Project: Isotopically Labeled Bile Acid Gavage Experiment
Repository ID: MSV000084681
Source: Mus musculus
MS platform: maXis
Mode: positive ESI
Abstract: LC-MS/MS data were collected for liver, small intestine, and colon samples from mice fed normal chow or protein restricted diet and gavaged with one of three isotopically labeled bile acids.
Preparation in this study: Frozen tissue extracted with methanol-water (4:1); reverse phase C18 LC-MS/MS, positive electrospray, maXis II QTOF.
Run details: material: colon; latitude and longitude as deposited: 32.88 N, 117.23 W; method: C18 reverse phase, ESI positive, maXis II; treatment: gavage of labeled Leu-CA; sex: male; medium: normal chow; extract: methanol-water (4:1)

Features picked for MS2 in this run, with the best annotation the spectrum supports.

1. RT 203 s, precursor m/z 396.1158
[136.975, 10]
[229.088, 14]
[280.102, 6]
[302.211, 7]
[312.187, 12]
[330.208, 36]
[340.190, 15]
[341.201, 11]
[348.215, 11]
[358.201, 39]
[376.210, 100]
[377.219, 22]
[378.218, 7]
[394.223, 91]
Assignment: Unassigned.

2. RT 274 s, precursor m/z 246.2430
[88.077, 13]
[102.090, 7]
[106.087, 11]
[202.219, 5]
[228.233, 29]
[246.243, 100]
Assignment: Composition C14H32NO2+; not identified further. Class: Fatty Acyls. Confidence 1.00.
Annotated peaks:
- 228.233 C14H30NO+
- 246.243 C14H32NO2+ (precursor)

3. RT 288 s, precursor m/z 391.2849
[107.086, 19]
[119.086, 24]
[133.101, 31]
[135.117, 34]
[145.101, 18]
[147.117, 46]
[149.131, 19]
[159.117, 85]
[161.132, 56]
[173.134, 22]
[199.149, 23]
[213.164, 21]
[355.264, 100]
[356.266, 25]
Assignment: Ion C24H39O4+, likely [M+H]+ of C24H38O4; structure open. Class: Steroids and steroid derivatives. Confidence 0.80.
Annotated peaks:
- 107.086 C8H11+
- 119.086 C9H11+
- 133.101 C10H13+
- 135.117 C10H15+
- 145.101 C11H13+
- 147.117 C11H15+
- 159.117 C12H15+
- 161.132 C12H17+
- 199.149 C15H19+
- 213.164 C16H21+
- 355.264 C24H35O2+
Structure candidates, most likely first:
- 0.16 CC(CCC(=O)O)C1CCC2C3CC(=O)C4CC(O)CCC4(C)C3CCC12C as [M+H]+
- 0.06 3beta,7beta-Dihydroxychol-5-en-24-oic Acid, CC(CCC(=O)O)C1CCC2C3C(O)C=C4CC(O)CCC4(C)C3CCC12C as [M+H]+
- 0.04 Muricholic acid, CC(CCC(=O)O)C1CCC2C3C(O)C(O)C4CC(O)CCC4(C)C3CCC12C as [M+H-H2O]+
- 0.04 12alpha-hydroxy-3-oxo-5beta-cholan-24-oate, CC(CCC(=O)O)C1CCC2C3CCC4CC(=O)CCC4(C)C3CC(O)C12C as [M+H]+
- 0.70 something else

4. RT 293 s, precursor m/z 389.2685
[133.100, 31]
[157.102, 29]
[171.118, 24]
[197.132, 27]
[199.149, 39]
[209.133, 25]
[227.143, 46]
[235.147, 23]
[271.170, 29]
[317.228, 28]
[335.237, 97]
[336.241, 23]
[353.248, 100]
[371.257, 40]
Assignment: Composition C24H37O4+; not identified further. Class: Steroids and steroid derivatives. Confidence 1.00.
Annotated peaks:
- 133.100 C10H13+
- 197.132 C15H17+
- 199.149 C15H19+
- 209.133 C16H17+
- 227.143 C16H19O+
- 271.170 C18H23O2+
- 317.228 C24H29+
- 335.237 C24H31O+
- 353.248 C24H33O2+
- 371.257 C24H35O3+

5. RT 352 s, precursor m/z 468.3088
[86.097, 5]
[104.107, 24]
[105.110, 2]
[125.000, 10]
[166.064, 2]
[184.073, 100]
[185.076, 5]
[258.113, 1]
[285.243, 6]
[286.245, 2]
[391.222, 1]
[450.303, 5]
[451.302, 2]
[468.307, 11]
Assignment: lysophosphatidylcholine; LPC 14:0; C22H46NO7P; [M+H]+.
Annotated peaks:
- 86.097 C5H12N+
- 104.107 C5H14NO+
- 125.000 C2H6O4P+
- 184.073 C5H15NO4P+
- 285.243 C17H33O3+
- 468.307 C22H47NO7P+ (precursor)

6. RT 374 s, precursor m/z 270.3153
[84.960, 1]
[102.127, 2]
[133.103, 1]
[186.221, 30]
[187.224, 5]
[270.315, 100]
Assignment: Composition C18H40N+; not identified further. Class: Organonitrogen compounds. May be an in-source fragment. Confidence 1.00.
Annotated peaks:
- 102.127 C6H16N+
- 186.221 C12H28N+
- 270.315 C18H40N+ (precursor)

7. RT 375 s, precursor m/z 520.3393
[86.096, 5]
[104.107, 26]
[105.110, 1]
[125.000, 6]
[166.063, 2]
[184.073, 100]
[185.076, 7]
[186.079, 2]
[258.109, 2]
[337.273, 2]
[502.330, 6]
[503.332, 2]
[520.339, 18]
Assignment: [M+H]+ of LPC 18:2, C26H50NO7P (rule-based lipid annotation).
Annotated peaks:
- 86.096 C5H12N+
- 104.107 C5H14NO+
- 125.000 C2H6O4P+
- 184.073 C5H15NO4P+
- 502.330 C26H49NO6P+
- 520.339 C26H51NO7P+ (precursor)

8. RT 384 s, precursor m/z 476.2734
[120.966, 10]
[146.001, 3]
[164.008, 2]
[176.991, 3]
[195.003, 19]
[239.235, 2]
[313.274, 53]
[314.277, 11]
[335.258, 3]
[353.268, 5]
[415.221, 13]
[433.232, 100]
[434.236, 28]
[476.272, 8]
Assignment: [M+Na]+ of LPE 16:0, C21H44NO7P; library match, given at the level the spectrum supports. The spectrum gives chain length, not branching or attachment site. Belongs to lysophosphatidylethanolamine.
Annotated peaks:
- 146.001 C4H5NO3P+
- 164.008 C2H8NNaO4P+
- 195.003 C3H9NaO6P+
- 313.274 C19H37O3+
- 415.221 C19H37NaO6P+
- 433.232 C19H39NaO7P+
- 476.272 C21H44NNaO7P+ (precursor)

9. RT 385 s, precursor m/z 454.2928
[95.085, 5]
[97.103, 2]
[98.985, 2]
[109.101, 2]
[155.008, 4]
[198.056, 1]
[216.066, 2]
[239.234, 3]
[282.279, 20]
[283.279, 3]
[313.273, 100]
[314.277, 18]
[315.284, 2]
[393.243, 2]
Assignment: Fragments are those of a lysophosphatidylethanolamine. Mass fits LPE 16:0, C21H44NO7P, as [M+H]+. The spectrum gives chain length, not branching or attachment site.
Annotated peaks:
- 95.085 C7H11+
- 282.279 C18H36NO+
- 313.273 C19H37O3+

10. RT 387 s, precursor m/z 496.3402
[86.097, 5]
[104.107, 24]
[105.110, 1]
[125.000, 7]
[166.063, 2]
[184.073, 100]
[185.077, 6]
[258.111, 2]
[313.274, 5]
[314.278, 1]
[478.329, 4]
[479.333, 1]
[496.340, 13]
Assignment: Fragments are those of a lysophosphatidylcholine. Mass fits LPC 16:0, C24H50NO7P, as [M+H]+. The spectrum gives chain length, not branching or attachment site.
Annotated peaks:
- 86.097 C5H12N+
- 104.107 C5H14NO+
- 125.000 C2H6O4P+
- 184.073 C5H15NO4P+
- 313.274 C19H37O3+
- 496.340 C24H51NO7P+ (precursor)

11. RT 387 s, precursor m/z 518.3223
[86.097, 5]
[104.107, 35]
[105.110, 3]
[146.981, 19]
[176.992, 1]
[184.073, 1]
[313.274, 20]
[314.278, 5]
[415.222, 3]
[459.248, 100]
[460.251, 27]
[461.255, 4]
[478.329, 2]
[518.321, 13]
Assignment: C24H50NO7P, [M+Na]+: LPC 16:0 or an isomer (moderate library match). (lysophosphatidylcholine).
Annotated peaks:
- 86.097 C5H12N+
- 104.107 C5H14NO+
- 146.981 C2H5NaO4P+
- 176.992 C3H7NaO5P+
- 313.274 C19H37O3+
- 415.222 C19H37NaO6P+
- 459.248 C21H41NaO7P+
- 518.321 C24H50NNaO7P+ (precursor)

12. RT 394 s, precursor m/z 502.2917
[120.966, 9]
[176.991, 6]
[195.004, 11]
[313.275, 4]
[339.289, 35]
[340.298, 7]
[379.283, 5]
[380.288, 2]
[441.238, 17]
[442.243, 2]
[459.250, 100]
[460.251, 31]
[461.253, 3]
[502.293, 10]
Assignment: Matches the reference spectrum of LPE 18:1: C23H46NO7P, ion [M+Na]+. Class: lysophosphatidylethanolamine.
Annotated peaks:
- 339.289 C21H39O3+
- 379.283 C21H40NaO4+
- 441.238 C21H39NaO6P+
- 459.250 C21H41NaO7P+
- 502.293 C23H46NNaO7P+ (precursor)
